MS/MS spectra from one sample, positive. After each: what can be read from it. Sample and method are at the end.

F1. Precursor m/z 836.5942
303.3300: 3; 177.1124: 8 <C8H17O4+>; 141.1639: 4; 133.0861: 37 <C6H13O3+>; 131.0706: 4; 130.0860: 2; 117.0912: 7 <C6H13O2+>; 89.0603: 100 <C4H9O2+>; 87.0446: 16 <C4H7O2+>; 85.1018: 19 <C6H13+>; 74.0972: 3; 73.0652: 6 <C4H9O+>; 71.0862: 18 <C5H11+>.
Interpretation: Ion C40H86NO16+, likely [M+NH4]+ of C40H82O16; structure open. Likely class: Organooxygen compounds. tR 9.8 min.
Possible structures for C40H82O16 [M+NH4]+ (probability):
  CCCCCCCCCCOCCOCCOCCOCCOCCOCCOCCOCCOCCOCCOCCOCCOCCOCCOCCO: 0.48
  something else: 0.52

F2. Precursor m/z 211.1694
211.1698: 57 <precursor>; 169.1013: 12; 165.1639: 22 <C12H21+ (loss of CH2O2)>; 141.0910: 23 <C8H13O2+ (loss of C5H10)>; 137.0962: 13 <C9H13O+ (loss of C4H10O)>; 123.1171: 25 <C9H15+ (loss of C4H8O2)>; 123.0807: 58 <C8H11O+ (loss of C5H12O)>; 109.1015: 60 <C8H13+ (loss of C5H10O2)>; 97.1016: 23 <C7H13+ (loss of C6H10O2)>; 95.0860: 100 <C7H11+ (loss of C6H12O2)>; 85.1017: 15 <C6H13+ (loss of C7H10O2)>; 83.0861: 25 <C6H11+ (loss of C7H12O2)>; 81.0704: 21 <C6H9+ (loss of C7H14O2)>; 71.0861: 35 <C5H11+ (loss of C8H12O2)>; 69.0705: 37 <C5H9+ (loss of C8H14O2)>; 67.0549: 18 <C5H7+ (loss of C8H16O2)>; 57.0706: 28 <C4H9+ (loss of C9H14O2)>; 55.0549: 23 <C4H7+ (loss of C9H16O2)>.
Interpretation: Ion C13H23O2+, likely [M+H]+ of C13H22O2; structure open. tR 9.7 min.

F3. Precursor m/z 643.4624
611.2858: 6; 311.1381: 5; 177.1117: 6 <C8H17O4+>; 141.1639: 3; 133.0861: 31 <C6H13O3+>; 131.0703: 2; 117.0908: 3; 107.0703: 3; 89.0602: 100 <C4H9O2+>; 87.0446: 13 <C4H7O2+>; 85.1017: 17 <C6H13+>; 83.0862: 3; 74.0969: 5; 73.0653: 4 <C4H9O+>; 71.0861: 16 <C5H11+>; 57.0706: 18 <C4H9+>.
Interpretation: Ion C32H67O12+, likely [M+H]+ of C32H66O12; structure open. Likely class: Organooxygen compounds. tR 9.8 min.
Possible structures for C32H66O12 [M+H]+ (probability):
  CCCCCCCCCCOCCOCCOCCOCCOCCOCCOCCOCCOCCOCCOCCO: 0.49
  something else: 0.51

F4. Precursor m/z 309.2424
309.2439: 28 <precursor>; 277.2160: 100 <C18H29O2+ (loss of CH4O)>; 165.1275: 41 <C11H17O+ (loss of C8H16O2)>; 121.1015: 30 <C9H13+ (loss of C10H20O3)>; 113.0962: 23 <C7H13O+ (loss of C12H20O2)>; 109.1016: 26 <C8H13+>; 107.0858: 33 <C8H11+>; 99.0809: 27 <C6H11O+>; 97.1015: 23 <C7H13+>; 95.0859: 39 <C7H11+>; 95.0496: 25 <C6H7O+>; 93.0705: 34 <C7H9+>; 81.0704: 50 <C6H9+>; 79.0549: 24 <C6H7+>; 71.0861: 29 <C5H11+>; 69.0705: 30 <C5H9+>; 67.0549: 37 <C5H7+>; 55.0549: 22 <C4H7+>.
Interpretation: Ion formula C19H33O3+; adduct and structure open. Likely class: Fatty Acyls. tR 9.7 min.

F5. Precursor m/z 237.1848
237.1876: 21 <precursor>; 195.1177: 15; 181.1224: 100 <C11H17O2+ (loss of C4H8)>; 177.1272: 12 <C12H17O+ (loss of C3H8O)>; 163.1120: 15 <C11H15O+ (loss of C4H10O)>; 139.1120: 19 <C9H15O+ (loss of C6H10O)>; 137.0963: 13 <C9H13O+ (loss of C6H12O)>; 135.1172: 16 <C10H15+ (loss of C5H10O2)>; 125.0599: 52 <C7H9O2+ (loss of C8H16)>; 121.1013: 40 <C9H13+ (loss of C6H12O2)>; 107.0859: 13 <C8H11+ (loss of C7H14O2)>; 95.0860: 15 <C7H11+ (loss of C8H14O2)>; 85.0290: 10 <C4H5O2+ (loss of C11H20)>; 83.0861: 79 <C6H11+ (loss of C9H14O2)>; 81.0704: 11 <C6H9+ (loss of C9H16O2)>; 69.0705: 11 <C5H9+ (loss of C10H16O2)>; 57.0706: 66 <C4H9+ (loss of C11H16O2)>; 55.0549: 12 <C4H7+ (loss of C11H18O2)>.
Interpretation: Ion C15H25O2+, likely [M+H]+ of C15H24O2; structure open. Likely class: Prenol lipids. tR 9.9 min.

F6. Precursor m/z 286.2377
254.2123: 59 <C15H28NO2+ (loss of CH4O)>; 209.1895: 12 <C14H25O+ (loss of C2H7NO2)>; 208.2061: 15 <C14H26N+ (loss of C2H6O3)>; 191.1795: 10 <C14H23+ (loss of C2H9NO3)>; 135.1169: 11 <C10H15+ (loss of C6H17NO3)>; 121.1013: 14 <C9H13+ (loss of C7H19NO3)>; 109.1014: 15 <C8H13+ (loss of C8H19NO3)>; 97.1018: 9 <C7H13+ (loss of C9H19NO3)>; 95.0857: 16 <C7H11+ (loss of C9H21NO3)>; 85.1020: 10 <C6H13+>; 83.0860: 11 <C6H11+>; 81.0704: 14 <C6H9+>; 71.0862: 9 <C5H11+>; 69.0705: 18 <C5H9+>; 67.0548: 11 <C5H7+>; 62.0606: 12 <C2H8NO+>; 58.0658: 100 <C3H8N+>; 57.0704: 26 <C4H9+>.
Interpretation: Ion formula C16H32NO3+; adduct and structure open. tR 9.6 min.

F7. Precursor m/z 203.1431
203.1431: 100 <precursor>; 185.1325: 22 <C14H17+ (loss of H2O)>; 175.1483: 8 <C13H19+ (loss of CO)>; 170.1091: 11 <C13H14+•>; 161.0962: 13 <C11H13O+ (loss of C3H6)>; 159.1170: 19 <C12H15+ (loss of C2H4O)>; 157.1013: 25 <C12H13+ (loss of C2H6O)>; 145.1013: 14 <C11H13+ (loss of C3H6O)>; 143.0856: 16 <C11H11+ (loss of C3H8O)>; 133.1014: 13 <C10H13+ (loss of C4H6O)>; 133.0650: 28 <C9H9O+ (loss of C5H10)>; 131.0856: 9 <C10H11+ (loss of C4H8O)>; 119.0858: 22 <C9H11+ (loss of C5H8O)>; 107.0859: 10 <C8H11+ (loss of C6H8O)>; 105.0703: 14 <C8H9+ (loss of C6H10O)>; 97.0653: 9 <C6H9O+ (loss of C8H10)>; 95.0497: 17 <C6H7O+ (loss of C8H12)>; 69.0705: 26 <C5H9+ (loss of C9H10O)>.
Interpretation: Ion formula C14H19O+; adduct and structure open. tR 9.7 min.

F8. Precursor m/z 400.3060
375.0519: 4; 340.1937: 4; 303.3298: 6; 297.2978: 6; 218.1283: 19; 122.0119: 4; 95.0861: 5 <C7H11+>; 93.0704: 5 <C7H9+>; 85.0654: 3; 81.0706: 5 <C6H9+>; 74.0971: 100 <C4H12N+>; 72.0698: 3; 67.0548: 4 <C5H7+>; 57.0705: 10 <C4H9+>.
Interpretation: Ion formula C22H42NO5+; adduct and structure open. tR 9.7 min.

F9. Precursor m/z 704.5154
449.3672: 3; 389.1899: 4; 303.3235: 5; 233.0657: 4; 177.1125: 12 <C8H17O4+>; 133.0860: 43 <C6H13O3+>; 117.0913: 4 <C6H13O2+>; 107.8756: 3; 89.0602: 100 <C4H9O2+>; 87.0444: 11 <C4H7O2+>; 85.1018: 20 <C6H13+>; 74.0971: 27; 73.0653: 8 <C4H9O+>; 71.0862: 24 <C5H11+>; 57.0705: 16 <C4H9+>.
Interpretation: Ion formula C34H74NO13+; adduct and structure open. Likely class: Organooxygen compounds. tR 9.8 min.

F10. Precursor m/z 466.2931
386.2940: 5; 325.2737: 83 <C20H37O3+ (loss of C2H8NO4P)>; 294.2778: 9; 135.1167: 7 <C10H15+>; 121.1012: 6 <C9H13+>; 109.1013: 6 <C8H13+>; 107.0856: 5 <C8H11+>; 97.1015: 4 <C7H13+>; 95.0861: 11 <C7H11+>; 83.0861: 12 <C6H11+>; 81.0703: 10 <C6H9+>; 74.0971: 100 <C4H12N+>; 69.0704: 10 <C5H9+>; 67.0548: 6 <C5H7+>; 62.0607: 17 <C2H8NO+>; 57.0706: 13 <C4H9+>; 57.0340: 5 <C3H5O+>; 55.0550: 5 <C4H7+>.
Interpretation: LPE 17:1, C22H44NO7P, [M+H]+; lysophosphatidylethanolamine by its class-specific fragments. tR 9.7 min.

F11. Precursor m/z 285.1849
285.1847: 100 <precursor>; 243.1378: 64 <C16H19O2+ (loss of C3H6)>; 240.2325: 14; 225.1642: 15 <C17H21+ (loss of C2H4O2)>; 225.1275: 33 <C16H17O+ (loss of C3H8O)>; 211.1485: 19 <C16H19+ (loss of C3H6O2)>; 211.1126: 14 <C15H15O+ (loss of C4H10O)>; 197.1327: 21 <C15H17+ (loss of C4H8O2)>; 183.1171: 31 <C14H15+ (loss of C5H10O2)>; 169.1009: 20 <C13H13+ (loss of C6H12O2)>; 157.1014: 14 <C12H13+ (loss of C7H12O2)>; 147.0806: 34 <C10H11O+ (loss of C9H14O)>; 131.0851: 14 <C10H11+ (loss of C9H14O2)>; 95.0860: 19 <C7H11+ (loss of C12H14O2)>; 81.0702: 15 <C6H9+>; 71.0861: 13 <C5H11+>; 60.0814: 19; 57.0706: 21 <C4H9+>.
Interpretation: Ion formula C19H25O2+; adduct and structure open. tR 9.6 min.

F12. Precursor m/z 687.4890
406.3993: 3; 275.2645: 2; 208.0679: 2; 177.1118: 4 <C8H17O4+>; 145.1020: 3; 133.0861: 35 <C6H13O3+>; 121.1017: 3; 117.0918: 3; 107.0708: 4; 93.0706: 2; 89.0602: 100 <C4H9O2+>; 87.0448: 13 <C4H7O2+>; 85.1018: 18 <C6H13+>; 81.0702: 2; 74.0970: 7; 73.0655: 5 <C4H9O+>; 71.0862: 17 <C5H11+>; 57.0705: 20 <C4H9+>.
Interpretation: Ion formula C34H71O13+; adduct and structure open. Likely class: Organooxygen compounds. tR 9.8 min.

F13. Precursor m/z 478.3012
443.2645: 40 <C23H39O8+ (loss of H2O + NH3)>; 259.1541: 72 <C13H23O5+>; 227.1278: 52 <C12H19O4+>; 203.1277: 56 <C10H19O4+>; 189.1123: 31 <C9H17O4+>; 171.1020: 11 <C9H15O3+>; 153.0912: 15 <C9H13O2+>; 135.0805: 18 <C9H11O+>; 125.0963: 100 <C8H13O+>; 107.0859: 24 <C8H11+>; 97.1016: 62 <C7H13+>; 93.0706: 9 <C7H9+>; 83.0861: 18 <C6H11+>; 81.0706: 8 <C6H9+>; 79.0548: 7 <C6H7+>; 74.0970: 57; 67.0548: 9 <C5H7+>; 55.0550: 14 <C4H7+>.
Interpretation: Ion formula C23H44NO9+; adduct and structure open. tR 9.7 min.

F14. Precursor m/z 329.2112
329.2115: 19 <precursor>; 311.1641: 8; 283.1699: 11 <C19H23O2+ (loss of C2H6O)>; 269.1539: 17 <C18H21O2+ (loss of C3H8O)>; 268.2632: 25; 255.1379: 9 <C17H19O2+ (loss of C4H10O)>; 253.1592: 8 <C18H21O+ (loss of C3H8O2)>; 237.1278: 10; 199.1123: 8 <C14H15O+ (loss of C7H14O2)>; 187.1116: 11 <C13H15O+ (loss of C8H14O2)>; 165.1273: 14 <C11H17O+ (loss of C10H12O2)>; 163.0754: 100 <C10H11O2+ (loss of C11H18O)>; 157.1017: 9 <C12H13+ (loss of C9H16O3)>; 119.0857: 11 <C9H11+>; 107.0859: 35 <C8H11+>; 105.0703: 8 <C8H9+>; 93.0704: 8 <C7H9+>; 81.0704: 11 <C6H9+>.
Interpretation: Ion formula C21H29O3+; adduct and structure open. tR 9.6 min.

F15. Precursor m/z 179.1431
179.1432: 100 <precursor>; 161.1331: 13 <C12H17+ (loss of H2O)>; 161.0963: 14; 151.1112: 12 <C10H15O+ (loss of C2H4)>; 137.0965: 18 <C9H13O+ (loss of C3H6)>; 133.1014: 21 <C10H13+ (loss of C2H6O)>; 123.0805: 50 <C8H11O+ (loss of C4H8)>; 121.1014: 14 <C9H13+ (loss of C3H6O)>; 119.0858: 37 <C9H11+ (loss of C3H8O)>; 109.1016: 13 <C8H13+ (loss of C4H6O)>; 109.0650: 18 <C7H9O+ (loss of C5H10)>; 107.0859: 10 <C8H11+ (loss of C4H8O)>; 105.0701: 18 <C8H9+ (loss of C4H10O)>; 95.0860: 24 <C7H11+ (loss of C5H8O)>; 95.0497: 12 <C6H7O+ (loss of C6H12)>; 93.0703: 10 <C7H9+ (loss of C5H10O)>; 91.0547: 14 <C7H7+ (loss of C5H12O)>; 81.0704: 14 <C6H9+ (loss of C6H10O)>.
Interpretation: Ion C12H19O+, likely [M+H]+ of C12H18O; structure open. tR 9.6 min.

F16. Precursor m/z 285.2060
285.2096: 43 <precursor>; 253.1054: 34; 239.1785: 20; 225.1634: 19; 225.1274: 46; 211.1485: 22; 211.1142: 21; 197.1324: 30 <C15H17+ (loss of CH12O4)>; 183.1167: 31 <C14H15+ (loss of C2H14O4)>; 169.1010: 20 <C13H13+ (loss of C3H16O4)>; 157.1011: 20; 107.0859: 23 <C8H11+ (loss of C8H18O4)>; 95.0858: 30 <C7H11+ (loss of C9H18O4)>; 93.0704: 19 <C7H9+ (loss of C9H20O4)>; 85.0654: 30 <C5H9O+>; 81.0703: 25 <C6H9+>; 69.0705: 25 <C5H9+>; 57.0706: 100 <C4H9+>.
Interpretation: Ion formula C16H29O4+; adduct and structure open. tR 9.6 min.

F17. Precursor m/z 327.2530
277.2161: 37; 183.1378: 23 <C11H19O2+ (loss of C8H16O2)>; 165.1274: 16 <C11H17O+ (loss of C8H18O3)>; 149.0960: 26 <C10H13O+ (loss of C9H22O3)>; 147.1170: 17 <C11H15+ (loss of C8H20O4)>; 139.1119: 43 <C9H15O+ (loss of C10H20O3)>; 121.1014: 62 <C9H13+>; 119.0857: 17 <C9H11+>; 113.0964: 100 <C7H13O+>; 107.0859: 25 <C8H11+>; 95.0859: 53 <C7H11+>; 93.0704: 32 <C7H9+>; 85.1017: 88 <C6H13+>; 81.0704: 41 <C6H9+>; 79.0547: 17 <C6H7+>; 69.0706: 30 <C5H9+>; 67.0549: 26 <C5H7+>; 57.0706: 31 <C4H9+>.
Interpretation: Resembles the [M+H]+ spectrum of FA 18:2;O (m/z 297.2424); the precursor differs by +CH2O. Formula C19H34O4, [M+H]+. The formula is firmer than the structure. tR 9.7 min.

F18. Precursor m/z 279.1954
279.1966: 94 <precursor>; 247.1699: 78 <C16H23O2+ (loss of CH4O)>; 229.1590: 28 <C16H21O+ (loss of CH6O2)>; 219.1745: 77 <C15H23O+ (loss of C2H4O2)>; 205.1574: 34; 205.1226: 100 <C13H17O2+ (loss of C4H10O)>; 201.1635: 32 <C15H21+ (loss of C2H6O3)>; 191.1068: 29 <C12H15O2+ (loss of C5H12O)>; 187.1483: 26 <C14H19+ (loss of C3H8O3)>; 163.1118: 99 <C11H15O+ (loss of C6H12O2)>; 159.1168: 43 <C12H15+ (loss of C5H12O3)>; 149.0960: 27 <C10H13O+ (loss of C7H14O2)>; 145.1012: 65 <C11H13+ (loss of C6H14O3)>; 135.1170: 34 <C10H15+ (loss of C7H12O3)>; 135.0805: 27 <C9H11O+ (loss of C8H16O2)>; 121.1014: 29 <C9H13+ (loss of C8H14O3)>; 107.0860: 37 <C8H11+ (loss of C9H16O3)>; 95.0860: 29 <C7H11+ (loss of C10H16O3)>.
Interpretation: Ion formula C17H27O3+; adduct and structure open. tR 9.8 min.

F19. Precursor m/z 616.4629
177.1125: 8 <C8H17O4+>; 141.1635: 3; 133.0861: 39 <C6H13O3+>; 117.0913: 3; 99.1173: 2; 89.0602: 100 <C4H9O2+>; 87.0446: 7 <C4H7O2+>; 85.1017: 17 <C6H13+>; 73.0655: 5 <C4H9O+>; 71.0862: 18 <C5H11+>; 57.0706: 15 <C4H9+>.
Interpretation: Ion C30H66NO11+, likely [M+NH4]+ of C30H62O11; structure open. Likely class: Organooxygen compounds. tR 9.8 min.
Possible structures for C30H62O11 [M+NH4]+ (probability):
  CCCCCCCCCCOCCOCCOCCOCCOCCOCCOCCOCCOCCOCCO: 0.46
  something else: 0.54

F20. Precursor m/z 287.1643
287.1637: 100 <precursor>; 269.1895: 21; 269.1539: 23 <C18H21O2+ (loss of H2O)>; 227.1429: 51 <C16H19O+ (loss of C2H4O2)>; 227.1068: 30 <C15H15O2+ (loss of C3H8O)>; 213.1273: 34 <C15H17O+ (loss of C3H6O2)>; 199.1114: 23 <C14H15O+ (loss of C4H8O2)>; 185.1324: 29 <C14H17+ (loss of C4H6O3)>; 185.0967: 25 <C13H13O+ (loss of C5H10O2)>; 171.1172: 32 <C13H15+ (loss of C5H8O3)>; 161.0962: 22 <C11H13O+ (loss of C7H10O2)>; 159.1170: 22 <C12H15+ (loss of C6H8O3)>; 157.1015: 26 <C12H13+ (loss of C6H10O3)>; 145.1013: 21 <C11H13+ (loss of C7H10O3)>; 121.1015: 24 <C9H13+ (loss of C9H10O3)>; 119.0857: 25 <C9H11+ (loss of C9H12O3)>; 107.0862: 22 <C8H11+ (loss of C10H12O3)>; 95.0859: 21 <C7H11+ (loss of C11H12O3)>.
Interpretation: Ion formula C18H23O3+; adduct and structure open. tR 9.6 min.

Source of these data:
Source given for the study: environmental samples
Instrument: Q Exactive HF
Preparation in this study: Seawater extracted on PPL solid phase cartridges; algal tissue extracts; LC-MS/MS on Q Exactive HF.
This injection: water position: Benthos; material: seawater dissolved organic matter; setting: kelp forest site 1; extract: PPL solid phase extraction
Data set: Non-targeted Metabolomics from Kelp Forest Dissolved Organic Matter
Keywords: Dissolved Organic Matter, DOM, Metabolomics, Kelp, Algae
